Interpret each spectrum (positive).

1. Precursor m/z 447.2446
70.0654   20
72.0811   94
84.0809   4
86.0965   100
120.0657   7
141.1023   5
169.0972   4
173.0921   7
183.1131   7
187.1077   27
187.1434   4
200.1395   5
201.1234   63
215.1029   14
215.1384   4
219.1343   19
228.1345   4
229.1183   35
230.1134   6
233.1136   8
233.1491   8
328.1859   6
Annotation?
C19H35N4O8+; most likely C19H34N4O8 as [M+H]+. No structure assigned. Class: Polypeptides. Observed at 1.5 min.
Possible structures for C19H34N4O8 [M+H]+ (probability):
- CCC(C)C(NC(=O)C(CCC(=O)O)NC(=O)C(N)C(C)C)C(=O)NC(CO)C(=O)O (in silico), p=0.16
- not listed, p=0.84
Assigned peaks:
- 70.0654: C4H8N+
- 72.0811: C4H10N+
- 86.0965: C5H12N+
- 120.0657: C4H10NO3+
- 141.1023: C7H13N2O+
- 169.0972: C8H13N2O2+
- 173.0921: C7H13N2O3+
- 183.1131: C9H15N2O2+
- 187.1077: C8H15N2O3+
- 200.1395: C9H18N3O2+
- 201.1234: C9H17N2O3+
- 215.1029: C9H15N2O4+
- 215.1384: C10H19N2O3+
- 219.1343: C9H19N2O4+
- 229.1183: C10H17N2O4+
- 230.1134: C9H16N3O4+
- 233.1136: C9H17N2O5+
- 233.1491: C10H21N2O4+
- 328.1859: C15H26N3O5+

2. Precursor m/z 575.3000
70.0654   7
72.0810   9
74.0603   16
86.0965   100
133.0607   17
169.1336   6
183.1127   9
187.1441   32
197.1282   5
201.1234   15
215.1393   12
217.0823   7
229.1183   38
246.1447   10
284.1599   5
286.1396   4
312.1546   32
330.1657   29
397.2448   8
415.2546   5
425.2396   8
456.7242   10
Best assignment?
C24H43N6O10+; most likely C24H42N6O10 as [M+H]+. No structure assigned. Observed at 1.5 min.
Assigned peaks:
- 70.0654: C4H8N+
- 72.0810: C4H10N+
- 74.0603: C3H8NO+
- 86.0965: C5H12N+
- 133.0607: C4H9N2O3+
- 169.1336: C9H17N2O+
- 183.1127: C9H15N2O2+
- 187.1441: C9H19N2O2+
- 197.1282: C10H17N2O2+
- 201.1234: C9H17N2O3+
- 215.1393: C10H19N2O3+
- 217.0823: C8H13N2O5+
- 229.1183: C10H17N2O4+
- 246.1447: C10H20N3O4+
- 284.1599: C13H22N3O4+
- 286.1396: C12H20N3O5+
- 312.1546: C14H22N3O5+
- 330.1657: C14H24N3O6+

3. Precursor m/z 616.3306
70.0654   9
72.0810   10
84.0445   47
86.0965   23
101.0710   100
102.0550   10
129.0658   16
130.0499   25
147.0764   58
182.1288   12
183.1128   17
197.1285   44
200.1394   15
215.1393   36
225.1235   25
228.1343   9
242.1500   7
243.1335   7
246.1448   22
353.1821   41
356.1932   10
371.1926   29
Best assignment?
Ion formula C26H46N7O10+; adduct and structure open. This ion alone may not settle the call. Observed at 1.5 min.
Assigned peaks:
- 70.0654: C4H8N+
- 72.0810: C4H10N+
- 84.0445: C4H6NO+
- 86.0965: C5H12N+
- 101.0710: C4H9N2O+
- 102.0550: C4H8NO2+
- 129.0658: C5H9N2O2+
- 130.0499: C5H8NO3+
- 147.0764: C5H11N2O3+
- 182.1288: C9H16N3O+
- 183.1128: C9H15N2O2+
- 197.1285: C10H17N2O2+
- 200.1394: C9H18N3O2+
- 215.1393: C10H19N2O3+
- 225.1235: C11H17N2O3+
- 228.1343: C10H18N3O3+
- 242.1500: C11H20N3O3+
- 243.1335: C11H19N2O4+
- 246.1448: C10H20N3O4+

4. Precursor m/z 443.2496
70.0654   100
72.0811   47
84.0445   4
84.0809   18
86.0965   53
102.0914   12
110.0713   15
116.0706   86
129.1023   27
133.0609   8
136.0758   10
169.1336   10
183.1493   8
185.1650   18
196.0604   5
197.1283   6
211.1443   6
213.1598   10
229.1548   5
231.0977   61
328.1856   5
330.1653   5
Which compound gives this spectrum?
C20H35N4O7+; most likely C20H34N4O7 as [M+H]+. No structure assigned. Observed at 1.5 min.
Assigned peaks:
- 70.0654: C4H8N+
- 72.0811: C4H10N+
- 84.0445: C4H6NO+
- 84.0809: C5H10N+
- 86.0965: C5H12N+
- 102.0914: C5H12NO+
- 110.0713: C5H8N3+
- 116.0706: C5H10NO2+
- 129.1023: C6H13N2O+
- 133.0609: C4H9N2O3+
- 136.0758: C8H10NO+
- 169.1336: C9H17N2O+
- 183.1493: C10H19N2O+
- 185.1650: C10H21N2O+
- 196.0604: C9H10NO4+
- 197.1283: C10H17N2O2+
- 211.1443: C11H19N2O2+
- 213.1598: C11H21N2O2+
- 229.1548: C11H21N2O3+
- 231.0977: C9H15N2O5+
- 328.1856: C15H26N3O5+
- 330.1653: C14H24N3O6+

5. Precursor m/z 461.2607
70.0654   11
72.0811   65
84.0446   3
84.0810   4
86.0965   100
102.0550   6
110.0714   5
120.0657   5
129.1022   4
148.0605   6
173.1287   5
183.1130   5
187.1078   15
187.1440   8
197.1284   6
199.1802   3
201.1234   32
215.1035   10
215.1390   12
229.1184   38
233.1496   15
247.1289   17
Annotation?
Ion formula C20H37N4O8+; adduct and structure open. Observed at 1.5 min.
Assigned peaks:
- 70.0654: C4H8N+
- 72.0811: C4H10N+
- 86.0965: C5H12N+
- 102.0550: C4H8NO2+
- 110.0714: C5H8N3+
- 120.0657: C4H10NO3+
- 129.1022: C6H13N2O+
- 148.0605: C5H10NO4+
- 173.1287: C8H17N2O2+
- 183.1130: C9H15N2O2+
- 187.1078: C8H15N2O3+
- 187.1440: C9H19N2O2+
- 197.1284: C10H17N2O2+
- 201.1234: C9H17N2O3+
- 215.1035: C9H15N2O4+
- 215.1390: C10H19N2O3+
- 229.1184: C10H17N2O4+
- 233.1496: C10H21N2O4+
- 247.1289: C10H19N2O5+

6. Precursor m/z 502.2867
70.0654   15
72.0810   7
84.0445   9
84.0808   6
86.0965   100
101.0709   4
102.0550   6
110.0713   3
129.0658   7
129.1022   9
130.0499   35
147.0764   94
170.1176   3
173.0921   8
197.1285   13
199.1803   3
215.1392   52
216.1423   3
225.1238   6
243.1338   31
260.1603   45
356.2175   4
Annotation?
C22H40N5O8+; most likely C22H39N5O8 as [M+H]+. No structure assigned. Observed at 1.5 min.
Assigned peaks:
- 70.0654: C4H8N+
- 72.0810: C4H10N+
- 84.0445: C4H6NO+
- 84.0808: C5H10N+
- 86.0965: C5H12N+
- 101.0709: C4H9N2O+
- 102.0550: C4H8NO2+
- 129.0658: C5H9N2O2+
- 129.1022: C6H13N2O+
- 130.0499: C5H8NO3+
- 147.0764: C5H11N2O3+
- 173.0921: C7H13N2O3+
- 197.1285: C10H17N2O2+
- 215.1392: C10H19N2O3+
- 225.1238: C11H17N2O3+
- 243.1338: C11H19N2O4+
- 260.1603: C11H22N3O4+

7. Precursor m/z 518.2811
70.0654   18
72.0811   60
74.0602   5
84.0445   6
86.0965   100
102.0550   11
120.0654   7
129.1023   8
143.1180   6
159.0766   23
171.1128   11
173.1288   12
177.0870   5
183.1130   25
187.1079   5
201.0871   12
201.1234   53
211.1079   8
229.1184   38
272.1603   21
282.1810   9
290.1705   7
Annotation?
C22H40N5O9+; most likely C22H39N5O9 as [M+H]+. No structure assigned. Observed at 1.5 min.
Assigned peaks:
- 70.0654: C4H8N+
- 72.0811: C4H10N+
- 74.0602: C3H8NO+
- 84.0445: C4H6NO+
- 86.0965: C5H12N+
- 102.0550: C4H8NO2+
- 120.0654: C4H10NO3+
- 129.1023: C6H13N2O+
- 143.1180: C7H15N2O+
- 159.0766: C6H11N2O3+
- 171.1128: C8H15N2O2+
- 173.1288: C8H17N2O2+
- 177.0870: C6H13N2O4+
- 183.1130: C9H15N2O2+
- 187.1079: C8H15N2O3+
- 201.0871: C8H13N2O4+
- 201.1234: C9H17N2O3+
- 211.1079: C10H15N2O3+
- 229.1184: C10H17N2O4+
- 272.1603: C12H22N3O4+
- 282.1810: C14H24N3O3+
- 290.1705: C12H24N3O5+

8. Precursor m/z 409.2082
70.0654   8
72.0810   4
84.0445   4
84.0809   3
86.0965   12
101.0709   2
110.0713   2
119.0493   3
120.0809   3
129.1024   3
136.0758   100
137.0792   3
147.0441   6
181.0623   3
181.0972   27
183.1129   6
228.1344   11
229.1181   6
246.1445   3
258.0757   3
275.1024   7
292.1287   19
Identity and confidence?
C19H29N4O6+; most likely C19H28N4O6 as [M+H]+. No structure assigned. Observed at 1.5 min.
Possible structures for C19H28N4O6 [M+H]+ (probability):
- Tyr-Gln-Val, CC(C)C(NC(=O)C(CCC(N)=O)NC(=O)C(N)Cc1ccc(O)cc1)C(=O)O, p=0.50
- not listed, p=0.50
Assigned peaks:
- 70.0654: C4H8N+
- 72.0810: C4H10N+
- 84.0445: C4H6NO+
- 86.0965: C5H12N+
- 136.0758: C8H10NO+
- 147.0441: C9H7O2+
- 181.0972: C9H13N2O2+
- 183.1129: C9H15N2O2+
- 228.1344: C10H18N3O3+
- 229.1181: C10H17N2O4+
- 275.1024: C14H15N2O4+
- 292.1287: C14H18N3O4+

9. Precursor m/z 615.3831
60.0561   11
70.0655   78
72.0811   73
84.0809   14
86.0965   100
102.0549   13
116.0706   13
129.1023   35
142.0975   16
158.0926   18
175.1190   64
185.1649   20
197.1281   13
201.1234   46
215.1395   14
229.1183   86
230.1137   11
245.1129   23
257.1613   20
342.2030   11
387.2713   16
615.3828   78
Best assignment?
C27H51N8O8+; most likely C27H50N8O8 as [M+H]+. No structure assigned. Class: Polypeptides. Observed at 1.5 min.
Possible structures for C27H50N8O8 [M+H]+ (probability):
- CC(C)CC(NC(=O)C(NC(=O)C(N)CCC(=O)O)C(C)C)C(=O)NC(C(=O)NC(CCCNC(=N)N)C(=O)O)C(C)C (in silico), p=0.11
- not listed, p=0.89
Assigned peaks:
- 70.0655: C4H8N+
- 72.0811: C4H10N+
- 84.0809: C5H10N+
- 86.0965: C5H12N+
- 102.0549: C4H8NO2+
- 116.0706: C5H10NO2+
- 129.1023: C6H13N2O+
- 142.0975: C6H12N3O+
- 158.0926: C6H12N3O2+
- 175.1190: C6H15N4O2+
- 185.1649: C10H21N2O+
- 197.1281: C10H17N2O2+
- 201.1234: C9H17N2O3+
- 215.1395: C10H19N2O3+
- 229.1183: C10H17N2O4+
- 230.1137: C9H16N3O4+
- 245.1129: C10H17N2O5+
- 257.1613: C11H21N4O3+
- 342.2030: C16H28N3O5+
- 387.2713: C17H35N6O4+
- 615.3828: C27H51N8O8+ precursor

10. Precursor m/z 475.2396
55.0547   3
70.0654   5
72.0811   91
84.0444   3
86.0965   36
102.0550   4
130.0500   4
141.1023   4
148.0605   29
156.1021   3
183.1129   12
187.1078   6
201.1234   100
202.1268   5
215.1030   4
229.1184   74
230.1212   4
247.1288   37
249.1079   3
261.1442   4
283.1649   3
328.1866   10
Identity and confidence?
C20H35N4O9+; most likely C20H34N4O9 as [M+H]+. No structure assigned. Class: Polypeptides. Observed at 1.6 min.
Possible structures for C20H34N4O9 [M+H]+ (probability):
- CC(C)C(NC(=O)C(N)CCC(=O)O)C(=O)NC(C(=O)NC(CCC(=O)O)C(=O)O)C(C)C (in silico), p=0.20
- not listed, p=0.80
Assigned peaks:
- 70.0654: C4H8N+
- 72.0811: C4H10N+
- 86.0965: C5H12N+
- 148.0605: C5H10NO4+
- 183.1129: C9H15N2O2+
- 187.1078: C8H15N2O3+
- 201.1234: C9H17N2O3+
- 229.1184: C10H17N2O4+
- 247.1288: C10H19N2O5+
- 261.1442: C11H21N2O5+
- 328.1866: C15H26N3O5+

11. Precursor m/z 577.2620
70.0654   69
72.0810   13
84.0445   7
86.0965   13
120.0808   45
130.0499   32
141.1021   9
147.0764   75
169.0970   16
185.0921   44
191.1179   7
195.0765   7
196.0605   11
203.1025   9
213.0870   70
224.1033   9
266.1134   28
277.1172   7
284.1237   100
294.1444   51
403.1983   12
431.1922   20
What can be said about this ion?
C26H37N6O9+; most likely C26H36N6O9 as [M+H]+. No structure assigned. Class: Polypeptides. Observed at 1.6 min.
Possible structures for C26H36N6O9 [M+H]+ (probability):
- CC(NC(=O)C1CCCN1C(=O)C(N)CC(=O)O)C(=O)NC(Cc1ccccc1)C(=O)NC(CCC(N)=O)C(=O)O (in silico), p=0.21
- not listed, p=0.79
Assigned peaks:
- 70.0654: C4H8N+
- 72.0810: C4H10N+
- 84.0445: C4H6NO+
- 86.0965: C5H12N+
- 120.0808: C8H10N+
- 130.0499: C5H8NO3+
- 141.1021: C7H13N2O+
- 147.0764: C5H11N2O3+
- 169.0970: C8H13N2O2+
- 185.0921: C8H13N2O3+
- 191.1179: C11H15N2O+
- 195.0765: C9H11N2O3+
- 196.0605: C9H10NO4+
- 203.1025: C8H15N2O4+
- 213.0870: C9H13N2O4+
- 224.1033: C10H14N3O3+
- 266.1134: C12H16N3O4+
- 284.1237: C12H18N3O5+
- 294.1444: C14H20N3O4+
- 431.1922: C21H27N4O6+

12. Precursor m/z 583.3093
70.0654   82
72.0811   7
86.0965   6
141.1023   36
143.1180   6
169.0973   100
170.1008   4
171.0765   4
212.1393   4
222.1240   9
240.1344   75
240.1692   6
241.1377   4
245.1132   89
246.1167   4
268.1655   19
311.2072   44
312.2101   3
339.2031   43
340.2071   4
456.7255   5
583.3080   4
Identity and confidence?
C26H43N6O9+; most likely C26H42N6O9 as [M+H]+. No structure assigned. Class: Polypeptides. Observed at 1.6 min.
Possible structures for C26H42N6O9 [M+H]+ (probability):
- CC(N)C(=O)N1CCCC1C(=O)NC(C)C(=O)NC(C(=O)N1CCCC1C(=O)NC(CCC(=O)O)C(=O)O)C(C)C (in silico), p=0.13
- not listed, p=0.87
Assigned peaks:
- 70.0654: C4H8N+
- 72.0811: C4H10N+
- 86.0965: C5H12N+
- 141.1023: C7H13N2O+
- 143.1180: C7H15N2O+
- 169.0973: C8H13N2O2+
- 222.1240: C11H16N3O2+
- 240.1344: C11H18N3O3+
- 245.1132: C10H17N2O5+
- 268.1655: C13H22N3O3+
- 583.3080: C26H43N6O9+ precursor

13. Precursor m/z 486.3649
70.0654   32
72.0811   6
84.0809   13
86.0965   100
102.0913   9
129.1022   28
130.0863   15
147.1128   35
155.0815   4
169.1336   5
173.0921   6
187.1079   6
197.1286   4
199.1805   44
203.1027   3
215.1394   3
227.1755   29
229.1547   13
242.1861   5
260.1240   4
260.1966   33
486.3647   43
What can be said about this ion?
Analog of isoleucylisoleucyllysine (CCC(C)C(N)C(=O)NC(C(=O)NC(CCCCN)C(=O)O)C(C)CC); mass difference +113.0841, +C6H11NO. (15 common, 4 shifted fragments) Likely C24H47N5O5, observed as [M+H]+. Likely change: a leucine or isoleucine residue added. The formula is firmer than the structure. Observed at 1.6 min.
Assigned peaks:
- 70.0654: C4H8N+
- 72.0811: C4H10N+
- 84.0809: C5H10N+
- 86.0965: C5H12N+
- 129.1022: C6H13N2O+
- 130.0863: C6H12NO2+
- 147.1128: C6H15N2O2+
- 197.1286: C10H17N2O2+
- 199.1805: C11H23N2O+
- 215.1394: C10H19N2O3+
- 227.1755: C12H23N2O2+
- 229.1547: C11H21N2O3+
- 242.1861: C12H24N3O2+
- 260.1966: C12H26N3O3+
- 486.3647: C24H48N5O5+ precursor

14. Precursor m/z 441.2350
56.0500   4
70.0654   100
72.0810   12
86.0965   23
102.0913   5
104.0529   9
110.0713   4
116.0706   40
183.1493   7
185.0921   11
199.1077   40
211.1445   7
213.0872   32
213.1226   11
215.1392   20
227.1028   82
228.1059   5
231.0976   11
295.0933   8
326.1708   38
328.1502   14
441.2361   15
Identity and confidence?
C20H33N4O7+; most likely C20H32N4O7 as [M+H]+. No structure assigned. Observed at 1.6 min.
Assigned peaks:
- 70.0654: C4H8N+
- 72.0810: C4H10N+
- 86.0965: C5H12N+
- 102.0913: C5H12NO+
- 110.0713: C5H8N3+
- 116.0706: C5H10NO2+
- 183.1493: C10H19N2O+
- 185.0921: C8H13N2O3+
- 199.1077: C9H15N2O3+
- 211.1445: C11H19N2O2+
- 213.0872: C9H13N2O4+
- 213.1226: C10H17N2O3+
- 215.1392: C10H19N2O3+
- 227.1028: C10H15N2O4+
- 231.0976: C9H15N2O5+
- 295.0933: C13H15N2O6+
- 326.1708: C15H24N3O5+
- 328.1502: C14H22N3O6+
- 441.2361: C20H33N4O7+ precursor

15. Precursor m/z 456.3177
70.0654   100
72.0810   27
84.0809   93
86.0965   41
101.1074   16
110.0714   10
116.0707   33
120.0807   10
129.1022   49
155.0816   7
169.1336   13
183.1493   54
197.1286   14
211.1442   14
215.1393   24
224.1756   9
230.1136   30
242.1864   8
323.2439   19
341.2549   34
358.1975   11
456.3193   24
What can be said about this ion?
C22H42N5O5+; most likely C22H41N5O5 as [M+H]+. No structure assigned. Observed at 1.6 min.
Possible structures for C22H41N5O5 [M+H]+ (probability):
- CC(C)CC(NC(=O)C(NC(=O)C(N)CCCCN)C(C)C)C(=O)N1CCCC1C(=O)O (in silico), p=0.07
- CCC(C)C(NC(=O)C(NC(=O)C(N)CCCCN)C(C)C)C(=O)N1CCCC1C(=O)O (in silico), p=0.06
- not listed, p=0.87
Assigned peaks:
- 70.0654: C4H8N+
- 72.0810: C4H10N+
- 84.0809: C5H10N+
- 86.0965: C5H12N+
- 101.1074: C5H13N2+
- 110.0714: C5H8N3+
- 116.0707: C5H10NO2+
- 120.0807: C8H10N+
- 129.1022: C6H13N2O+
- 155.0816: C7H11N2O2+
- 169.1336: C9H17N2O+
- 183.1493: C10H19N2O+
- 197.1286: C10H17N2O2+
- 211.1442: C11H19N2O2+
- 215.1393: C10H19N2O3+
- 224.1756: C12H22N3O+
- 230.1136: C9H16N3O4+
- 242.1864: C12H24N3O2+
- 323.2439: C17H31N4O2+
- 341.2549: C17H33N4O3+
- 456.3193: C22H42N5O5+ precursor

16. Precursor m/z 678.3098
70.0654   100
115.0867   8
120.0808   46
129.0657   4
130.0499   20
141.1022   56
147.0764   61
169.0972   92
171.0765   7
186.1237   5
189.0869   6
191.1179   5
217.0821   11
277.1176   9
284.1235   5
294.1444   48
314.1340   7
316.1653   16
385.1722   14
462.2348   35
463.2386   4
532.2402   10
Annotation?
C30H44N7O11+; most likely C30H43N7O11 as [M+H]+. No structure assigned. Class: Polypeptides. Observed at 1.6 min.
Possible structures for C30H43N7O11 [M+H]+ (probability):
- CC(NC(=O)C1CCCN1C(=O)C(CC(=O)O)NC(=O)C(N)C(C)O)C(=O)NC(Cc1ccccc1)C(=O)NC(CCC(N)=O)C(=O)O (in silico), p=0.12
- not listed, p=0.88
Assigned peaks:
- 70.0654: C4H8N+
- 115.0867: C5H11N2O+
- 120.0808: C8H10N+
- 129.0657: C5H9N2O2+
- 130.0499: C5H8NO3+
- 141.1022: C7H13N2O+
- 147.0764: C5H11N2O3+
- 169.0972: C8H13N2O2+
- 171.0765: C7H11N2O3+
- 186.1237: C8H16N3O2+
- 189.0869: C7H13N2O4+
- 191.1179: C11H15N2O+
- 217.0821: C8H13N2O5+
- 277.1176: C14H17N2O4+
- 284.1235: C12H18N3O5+
- 294.1444: C14H20N3O4+
- 314.1340: C13H20N3O6+
- 316.1653: C17H22N3O3+
- 532.2402: C25H34N5O8+

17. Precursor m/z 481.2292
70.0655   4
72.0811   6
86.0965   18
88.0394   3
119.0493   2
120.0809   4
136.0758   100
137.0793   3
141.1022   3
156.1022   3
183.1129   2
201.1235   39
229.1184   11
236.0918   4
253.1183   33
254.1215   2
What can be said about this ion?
Ion formula C22H33N4O8+; adduct and structure open. Class: Polypeptides. Observed at 1.6 min.
Assigned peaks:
- 70.0655: C4H8N+
- 72.0811: C4H10N+
- 86.0965: C5H12N+
- 136.0758: C8H10NO+
- 201.1235: C9H17N2O3+
- 229.1184: C10H17N2O4+
- 253.1183: C12H17N2O4+

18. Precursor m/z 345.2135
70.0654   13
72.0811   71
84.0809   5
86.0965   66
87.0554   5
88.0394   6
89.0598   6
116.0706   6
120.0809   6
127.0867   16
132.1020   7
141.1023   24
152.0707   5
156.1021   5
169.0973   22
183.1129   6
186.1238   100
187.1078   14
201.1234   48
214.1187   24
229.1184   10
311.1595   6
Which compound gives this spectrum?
C15H29N4O5+; most likely C15H28N4O5 as [M+H]+. No structure assigned. Observed at 1.6 min.
Assigned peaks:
- 70.0654: C4H8N+
- 72.0811: C4H10N+
- 84.0809: C5H10N+
- 86.0965: C5H12N+
- 87.0554: C3H7N2O+
- 88.0394: C3H6NO2+
- 89.0598: C4H9O2+
- 116.0706: C5H10NO2+
- 120.0809: C8H10N+
- 127.0867: C6H11N2O+
- 132.1020: C6H14NO2+
- 141.1023: C7H13N2O+
- 152.0707: C8H10NO2+
- 156.1021: C8H14NO2+
- 169.0973: C8H13N2O2+
- 183.1129: C9H15N2O2+
- 186.1238: C8H16N3O2+
- 187.1078: C8H15N2O3+
- 201.1234: C9H17N2O3+
- 214.1187: C9H16N3O3+
- 229.1184: C10H17N2O4+

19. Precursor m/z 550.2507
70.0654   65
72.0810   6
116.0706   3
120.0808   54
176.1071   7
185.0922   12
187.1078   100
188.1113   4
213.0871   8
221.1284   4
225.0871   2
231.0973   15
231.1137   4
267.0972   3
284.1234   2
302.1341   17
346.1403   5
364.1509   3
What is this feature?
C25H36N5O9+; most likely C25H35N5O9 as [M+H]+. No structure assigned. Class: Polypeptides. Observed at 1.7 min.
Possible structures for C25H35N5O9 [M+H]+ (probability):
- CC(NC(=O)C1CCCN1C(=O)C(CC(=O)O)NC(=O)C(NC(=O)C(N)Cc1ccccc1)C(C)O)C(=O)O (in silico), p=0.13
- not listed, p=0.87
Assigned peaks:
- 70.0654: C4H8N+
- 72.0810: C4H10N+
- 120.0808: C8H10N+
- 176.1071: C11H14NO+
- 185.0922: C8H13N2O3+
- 187.1078: C8H15N2O3+
- 213.0871: C9H13N2O4+
- 231.0973: C9H15N2O5+
- 231.1137: C13H15N2O2+
- 302.1341: C12H20N3O6+
- 346.1403: C17H20N3O5+

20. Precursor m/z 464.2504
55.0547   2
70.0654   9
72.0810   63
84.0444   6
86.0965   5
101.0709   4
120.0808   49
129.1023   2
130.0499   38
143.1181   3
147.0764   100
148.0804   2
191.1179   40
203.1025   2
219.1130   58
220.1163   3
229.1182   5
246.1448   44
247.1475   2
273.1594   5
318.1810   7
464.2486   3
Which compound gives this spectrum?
C22H34N5O6+; most likely C22H33N5O6 as [M+H]+. No structure assigned. Class: Polypeptides. Observed at 1.7 min.
Possible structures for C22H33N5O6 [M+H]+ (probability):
- CC(NC(=O)C(N)Cc1ccccc1)C(=O)NC(C(=O)NC(CCC(N)=O)C(=O)O)C(C)C (in silico), p=0.24
- not listed, p=0.76
Assigned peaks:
- 70.0654: C4H8N+
- 72.0810: C4H10N+
- 84.0444: C4H6NO+
- 86.0965: C5H12N+
- 101.0709: C4H9N2O+
- 120.0808: C8H10N+
- 130.0499: C5H8NO3+
- 147.0764: C5H11N2O3+
- 191.1179: C11H15N2O+
- 219.1130: C12H15N2O2+
- 229.1182: C10H17N2O4+
- 246.1448: C10H20N3O4+
- 273.1594: C16H21N2O2+
- 318.1810: C17H24N3O3+
- 464.2486: C22H34N5O6+ precursor

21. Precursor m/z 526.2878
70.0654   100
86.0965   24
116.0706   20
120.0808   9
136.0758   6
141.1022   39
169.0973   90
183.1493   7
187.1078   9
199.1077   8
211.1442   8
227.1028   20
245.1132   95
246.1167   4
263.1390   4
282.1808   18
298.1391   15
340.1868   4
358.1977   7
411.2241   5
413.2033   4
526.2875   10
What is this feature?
C24H40N5O8+; most likely C24H39N5O8 as [M+H]+. No structure assigned. Class: Polypeptides. Observed at 1.7 min.
Assigned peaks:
- 70.0654: C4H8N+
- 86.0965: C5H12N+
- 116.0706: C5H10NO2+
- 120.0808: C8H10N+
- 136.0758: C8H10NO+
- 141.1022: C7H13N2O+
- 169.0973: C8H13N2O2+
- 183.1493: C10H19N2O+
- 187.1078: C8H15N2O3+
- 199.1077: C9H15N2O3+
- 211.1442: C11H19N2O2+
- 227.1028: C10H15N2O4+
- 245.1132: C10H17N2O5+
- 282.1808: C14H24N3O3+
- 298.1391: C13H20N3O5+
- 340.1868: C16H26N3O5+
- 358.1977: C16H28N3O6+
- 411.2241: C19H31N4O6+
- 413.2033: C18H29N4O7+
- 526.2875: C24H40N5O8+ precursor

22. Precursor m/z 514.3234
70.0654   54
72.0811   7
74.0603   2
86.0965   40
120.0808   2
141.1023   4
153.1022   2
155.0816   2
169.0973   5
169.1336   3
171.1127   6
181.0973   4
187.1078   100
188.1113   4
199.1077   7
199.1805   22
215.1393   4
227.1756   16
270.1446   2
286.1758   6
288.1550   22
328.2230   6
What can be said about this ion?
C24H44N5O7+; most likely C24H43N5O7 as [M+H]+. No structure assigned. Class: Polypeptides. Observed at 1.7 min.
Assigned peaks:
- 70.0654: C4H8N+
- 72.0811: C4H10N+
- 86.0965: C5H12N+
- 169.0973: C8H13N2O2+
- 171.1127: C8H15N2O2+
- 181.0973: C9H13N2O2+
- 187.1078: C8H15N2O3+
- 199.1077: C9H15N2O3+
- 199.1805: C11H23N2O+
- 227.1756: C12H23N2O2+
- 286.1758: C13H24N3O4+
- 288.1550: C12H22N3O5+
- 328.2230: C16H30N3O4+

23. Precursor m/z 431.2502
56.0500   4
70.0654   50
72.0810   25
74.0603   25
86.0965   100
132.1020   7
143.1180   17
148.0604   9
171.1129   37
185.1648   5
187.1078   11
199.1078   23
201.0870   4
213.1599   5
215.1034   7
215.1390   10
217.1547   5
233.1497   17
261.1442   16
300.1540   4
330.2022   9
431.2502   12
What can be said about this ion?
C19H35N4O7+; most likely C19H34N4O7 as [M+H]+. No structure assigned. Class: Polypeptides. Observed at 1.7 min.
Assigned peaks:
- 70.0654: C4H8N+
- 72.0810: C4H10N+
- 74.0603: C3H8NO+
- 86.0965: C5H12N+
- 132.1020: C6H14NO2+
- 143.1180: C7H15N2O+
- 148.0604: C5H10NO4+
- 171.1129: C8H15N2O2+
- 185.1648: C10H21N2O+
- 187.1078: C8H15N2O3+
- 199.1078: C9H15N2O3+
- 213.1599: C11H21N2O2+
- 215.1034: C9H15N2O4+
- 215.1390: C10H19N2O3+
- 217.1547: C10H21N2O3+
- 233.1497: C10H21N2O4+
- 261.1442: C11H21N2O5+
- 330.2022: C15H28N3O5+
- 431.2502: C19H35N4O7+ precursor

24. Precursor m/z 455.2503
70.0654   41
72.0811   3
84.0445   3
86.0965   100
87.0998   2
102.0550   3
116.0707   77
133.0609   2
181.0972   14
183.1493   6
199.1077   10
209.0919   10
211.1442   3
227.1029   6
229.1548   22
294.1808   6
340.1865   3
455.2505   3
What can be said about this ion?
C21H35N4O7+; most likely C21H34N4O7 as [M+H]+. No structure assigned. Class: Polypeptides. Observed at 1.8 min.
Possible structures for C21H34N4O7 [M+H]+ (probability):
- CCC(C)C(NC(=O)C1CCCN1C(=O)C(N)CCC(=O)O)C(=O)N1CCCC1C(=O)O (in silico), p=0.15
- not listed, p=0.85
Assigned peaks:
- 70.0654: C4H8N+
- 86.0965: C5H12N+
- 116.0707: C5H10NO2+
- 181.0972: C9H13N2O2+
- 183.1493: C10H19N2O+
- 199.1077: C9H15N2O3+
- 209.0919: C10H13N2O3+
- 227.1029: C10H15N2O4+
- 229.1548: C11H21N2O3+
- 294.1808: C15H24N3O3+
- 455.2505: C21H35N4O7+ precursor

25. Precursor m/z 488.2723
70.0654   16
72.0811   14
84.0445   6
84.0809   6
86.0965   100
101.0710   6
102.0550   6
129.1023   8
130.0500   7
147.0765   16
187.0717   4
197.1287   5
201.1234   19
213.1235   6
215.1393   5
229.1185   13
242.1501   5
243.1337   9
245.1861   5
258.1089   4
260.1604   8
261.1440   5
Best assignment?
Ion formula C21H38N5O8+; adduct and structure open. Observed at 1.8 min.
Assigned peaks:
- 70.0654: C4H8N+
- 72.0811: C4H10N+
- 84.0445: C4H6NO+
- 84.0809: C5H10N+
- 86.0965: C5H12N+
- 101.0710: C4H9N2O+
- 102.0550: C4H8NO2+
- 129.1023: C6H13N2O+
- 130.0500: C5H8NO3+
- 147.0765: C5H11N2O3+
- 197.1287: C10H17N2O2+
- 201.1234: C9H17N2O3+
- 213.1235: C10H17N2O3+
- 215.1393: C10H19N2O3+
- 229.1185: C10H17N2O4+
- 242.1501: C11H20N3O3+
- 243.1337: C11H19N2O4+
- 245.1861: C12H25N2O3+
- 258.1089: C10H16N3O5+
- 260.1604: C11H22N3O4+
- 261.1440: C11H21N2O5+

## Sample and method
Source given for the study: environmental samples
Mass spectrometer: Q Exactive
Preparation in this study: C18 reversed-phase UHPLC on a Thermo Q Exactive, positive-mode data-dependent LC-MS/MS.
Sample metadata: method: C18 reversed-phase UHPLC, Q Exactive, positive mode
Data set: EMP 500 Metabolomics
Accession: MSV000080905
